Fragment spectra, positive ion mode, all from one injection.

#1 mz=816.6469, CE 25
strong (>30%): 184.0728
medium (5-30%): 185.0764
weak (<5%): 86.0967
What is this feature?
Likely formula C46H90NO8P ([M+H]+, ion C46H91NO8P+). Likely class: Glycerophospholipids. RT 13.1 min.
Peak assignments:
184.0728 C5H15NO4P+

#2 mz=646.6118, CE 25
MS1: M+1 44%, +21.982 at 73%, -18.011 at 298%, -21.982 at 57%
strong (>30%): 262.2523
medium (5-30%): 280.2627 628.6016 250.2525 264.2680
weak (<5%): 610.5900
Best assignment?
Likely formula C42H79NO3 ([M+H]+, ion C42H80NO3+). Likely class: Fatty Acyls. RT 13.1 min.
Peak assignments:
250.2525 C17H32N+
262.2523 C18H32N+
264.2680 C18H34N+
628.6016 C42H78NO2+

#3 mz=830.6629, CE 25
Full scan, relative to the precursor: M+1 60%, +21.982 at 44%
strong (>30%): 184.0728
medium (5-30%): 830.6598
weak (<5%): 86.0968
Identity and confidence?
Lipid: PC 39:1 (C47H92NO8P, [M+H]+). Only the total of carbons and double bonds is known. RT 13.1 min.
Peak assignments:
184.0728 C5H15NO4P+
830.6598 precursor

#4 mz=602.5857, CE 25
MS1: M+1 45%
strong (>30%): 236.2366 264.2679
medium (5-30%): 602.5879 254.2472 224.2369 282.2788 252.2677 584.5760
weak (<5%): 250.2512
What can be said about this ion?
The ion is C40H76NO2+. Likely class: Sphingolipids. RT 13.1 min.
Peak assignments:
224.2369 C15H30N+
236.2366 C16H30N+
254.2472 C16H32NO+
264.2679 C18H34N+
282.2788 C18H36NO+
584.5760 C40H74NO+
602.5879 precursor

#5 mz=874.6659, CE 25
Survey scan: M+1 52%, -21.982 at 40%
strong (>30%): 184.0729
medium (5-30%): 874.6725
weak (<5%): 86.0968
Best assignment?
[M+H]+ of PC O-44:7, C52H92NO7P (rule-based lipid annotation). Only the total of carbons and double bonds is known. RT 13.1 min.
Peak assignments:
86.0968 C5H12N+
184.0729 C5H15NO4P+
874.6725 precursor

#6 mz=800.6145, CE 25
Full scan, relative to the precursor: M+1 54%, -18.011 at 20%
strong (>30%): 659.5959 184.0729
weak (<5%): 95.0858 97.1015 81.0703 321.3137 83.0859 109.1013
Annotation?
The ion is C45H87NO8P+. Likely class: Glycerophospholipids. RT 13.1 min.
Peak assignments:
95.0858 C7H11+
97.1015 C7H13+
184.0729 C5H15NO4P+
659.5959 C43H79O4+

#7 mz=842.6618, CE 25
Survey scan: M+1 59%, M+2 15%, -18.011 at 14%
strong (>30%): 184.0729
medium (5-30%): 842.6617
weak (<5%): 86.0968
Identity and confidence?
Likely formula C48H92NO8P ([M+H]+, ion C48H93NO8P+). Likely class: Glycerophospholipids. RT 13.1 min.
Peak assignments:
184.0729 C5H15NO4P+
842.6617 precursor

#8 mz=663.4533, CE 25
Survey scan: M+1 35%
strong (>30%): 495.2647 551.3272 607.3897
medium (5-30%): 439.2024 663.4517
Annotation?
Tris(2,4-di-tert-butylphenyl)phosphate, C42H63O4P, [M+H]+, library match (level 2). SMILES CC(C)(C)c1ccc(OP(=O)(Oc2ccc(C(C)(C)C)cc2C(C)(C)C)Oc2ccc(C(C)(C)C)cc2C(C)(C)C)c(C(C)(C)C)c1. Compound class: Organic acids and derivatives > Organic phosphoric acids and derivatives. RT 13.1 min.
Peak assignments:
439.2024 C26H32O4P+
495.2647 C30H40O4P+
551.3272 C34H48O4P+
607.3897 C38H56O4P+
663.4517 precursor

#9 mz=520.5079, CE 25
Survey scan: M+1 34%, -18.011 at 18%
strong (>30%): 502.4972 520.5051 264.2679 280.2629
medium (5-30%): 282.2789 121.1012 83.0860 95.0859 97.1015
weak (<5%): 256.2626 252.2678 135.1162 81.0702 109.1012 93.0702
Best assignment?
Fragments are those of a ceramide. Mass fits Cer 18:1;O2/16:0, C34H67NO3, as [M+H-H2O]+. RT 13.1 min.
Peak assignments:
81.0702 C6H9+
83.0860 C6H11+
95.0859 C7H11+
97.1015 C7H13+
121.1012 C9H13+
135.1162 C10H15+
264.2679 C18H34N+
280.2629 C18H34NO+
282.2789 C18H36NO+
502.4972 C34H64NO+
520.5051 precursor

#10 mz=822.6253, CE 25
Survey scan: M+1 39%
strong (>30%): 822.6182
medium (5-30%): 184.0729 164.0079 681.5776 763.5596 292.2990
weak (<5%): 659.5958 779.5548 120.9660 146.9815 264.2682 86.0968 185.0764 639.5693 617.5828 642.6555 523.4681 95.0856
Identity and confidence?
Unknown. RT 13.1 min.

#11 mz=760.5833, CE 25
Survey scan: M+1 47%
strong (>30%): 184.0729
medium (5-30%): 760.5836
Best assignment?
Likely formula C42H82NO8P ([M+H]+, ion C42H83NO8P+). Likely class: Glycerophospholipids. RT 13.1 min.
Peak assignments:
184.0729 C5H15NO4P+
760.5836 precursor

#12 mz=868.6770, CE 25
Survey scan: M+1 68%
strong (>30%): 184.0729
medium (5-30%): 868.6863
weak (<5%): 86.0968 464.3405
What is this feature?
[M+H]+ of PC 42:3, C50H94NO8P. RT 13.1 min.
Peak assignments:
184.0729 C5H15NO4P+
868.6863 precursor

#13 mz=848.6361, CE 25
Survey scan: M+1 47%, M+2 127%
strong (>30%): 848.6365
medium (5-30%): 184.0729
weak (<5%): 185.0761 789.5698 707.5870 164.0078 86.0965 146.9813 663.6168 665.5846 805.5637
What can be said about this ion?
No confident match or formula. RT 13.1 min.

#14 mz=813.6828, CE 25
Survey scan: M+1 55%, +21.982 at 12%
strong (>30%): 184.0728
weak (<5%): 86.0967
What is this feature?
Likely formula C47H93N2O6P ([M+H]+, ion C47H94N2O6P+). Likely class: Sphingolipids. RT 13.1 min.
Peak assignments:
184.0728 C5H15NO4P+

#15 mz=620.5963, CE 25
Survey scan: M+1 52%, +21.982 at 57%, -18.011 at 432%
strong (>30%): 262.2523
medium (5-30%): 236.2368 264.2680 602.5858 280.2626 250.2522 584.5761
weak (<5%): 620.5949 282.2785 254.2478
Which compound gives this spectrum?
Likely formula C40H77NO3 ([M+H]+, ion C40H78NO3+). RT 13.1 min.
Peak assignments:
236.2368 C16H30N+
250.2522 C17H32N+
262.2523 C18H32N+
264.2680 C18H34N+
584.5761 C40H74NO+
602.5858 C40H76NO2+
620.5949 precursor

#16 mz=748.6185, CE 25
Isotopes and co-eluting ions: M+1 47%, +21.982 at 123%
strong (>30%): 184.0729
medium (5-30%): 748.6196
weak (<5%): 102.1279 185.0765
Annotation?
ether phosphatidylcholine; PC O-34:0; C42H86NO7P; [M+H]+. RT 13.1 min.
Peak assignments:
102.1279 C6H16N+
184.0729 C5H15NO4P+
748.6196 precursor

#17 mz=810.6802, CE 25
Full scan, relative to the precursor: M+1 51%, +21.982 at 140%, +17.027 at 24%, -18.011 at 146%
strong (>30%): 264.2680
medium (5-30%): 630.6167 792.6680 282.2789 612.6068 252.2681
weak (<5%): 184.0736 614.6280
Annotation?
hexosylceramide; HexCer 18:1;O2/24:1; C48H91NO8; [M+H]+. RT 13.1 min.
Peak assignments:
252.2681 C17H34N+
264.2680 C18H34N+
282.2789 C18H36NO+
612.6068 C42H78NO+

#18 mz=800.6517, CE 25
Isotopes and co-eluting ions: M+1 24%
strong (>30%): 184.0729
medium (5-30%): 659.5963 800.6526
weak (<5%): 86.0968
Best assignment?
Lipid: PC O-38:2 (C46H90NO7P, [M+H]+). RT 13.1 min.
Peak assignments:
184.0729 C5H15NO4P+
659.5963 C43H79O4+
800.6526 precursor

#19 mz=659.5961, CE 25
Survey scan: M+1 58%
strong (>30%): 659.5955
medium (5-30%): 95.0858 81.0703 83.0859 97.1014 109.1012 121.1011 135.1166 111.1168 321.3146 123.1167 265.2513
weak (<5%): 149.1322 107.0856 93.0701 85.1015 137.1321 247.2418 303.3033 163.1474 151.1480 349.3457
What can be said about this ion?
Best ion formula, uncertain: C43H79O4+. RT 13.2 min.
Peak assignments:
81.0703 C6H9+
83.0859 C6H11+
85.1015 C6H13+
93.0701 C7H9+
95.0858 C7H11+
97.1014 C7H13+
107.0856 C8H11+
109.1012 C8H13+
111.1168 C8H15+
121.1011 C9H13+
123.1167 C9H15+
135.1166 C10H15+
137.1321 C10H17+
149.1322 C11H17+
151.1480 C11H19+
163.1474 C12H19+
247.2418 C18H31+
321.3146 C22H41O+
349.3457 C24H45O+
659.5955 precursor

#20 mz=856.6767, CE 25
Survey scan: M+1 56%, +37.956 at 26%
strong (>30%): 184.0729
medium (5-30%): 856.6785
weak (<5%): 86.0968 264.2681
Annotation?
The ion is C49H95NO8P+. Likely class: Glycerophospholipids. RT 13.2 min.
Peak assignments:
184.0729 C5H15NO4P+
856.6785 precursor

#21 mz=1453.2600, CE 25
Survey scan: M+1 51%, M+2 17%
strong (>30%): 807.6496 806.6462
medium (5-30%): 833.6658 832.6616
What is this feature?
No annotation. RT 13.2 min.

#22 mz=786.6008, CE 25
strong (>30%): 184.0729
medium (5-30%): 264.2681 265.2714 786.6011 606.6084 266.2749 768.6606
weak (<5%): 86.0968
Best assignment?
The ion is C44H85NO8P+. Likely class: Glycerophospholipids. RT 13.2 min.
Peak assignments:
184.0729 C5H15NO4P+
264.2681 C18H34N+
786.6011 precursor

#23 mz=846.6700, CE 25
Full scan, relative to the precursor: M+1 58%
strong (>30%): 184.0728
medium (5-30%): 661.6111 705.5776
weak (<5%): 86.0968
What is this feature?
The ion is C49H94NNaO6P+. Another ion of the same compound would help confirm this. RT 13.2 min.

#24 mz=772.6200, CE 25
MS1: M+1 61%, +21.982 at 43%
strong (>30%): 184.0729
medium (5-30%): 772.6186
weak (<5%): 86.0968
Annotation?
[M+H]+ of PC O-36:2, C44H86NO7P. RT 13.2 min.
Peak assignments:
184.0729 C5H15NO4P+
772.6186 precursor

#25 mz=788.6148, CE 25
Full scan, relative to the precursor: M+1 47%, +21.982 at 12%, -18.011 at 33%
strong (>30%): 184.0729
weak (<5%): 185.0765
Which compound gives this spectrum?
Likely formula C44H86NO8P ([M+H]+, ion C44H87NO8P+). Likely class: Glycerophospholipids. RT 13.2 min.
Peak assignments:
184.0729 C5H15NO4P+

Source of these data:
Organism or sample type: Homo sapiens
MS platform: ABI Sciex 6600 TripleTOF
Genotype: wild type
Material: Cultured cells
Strain: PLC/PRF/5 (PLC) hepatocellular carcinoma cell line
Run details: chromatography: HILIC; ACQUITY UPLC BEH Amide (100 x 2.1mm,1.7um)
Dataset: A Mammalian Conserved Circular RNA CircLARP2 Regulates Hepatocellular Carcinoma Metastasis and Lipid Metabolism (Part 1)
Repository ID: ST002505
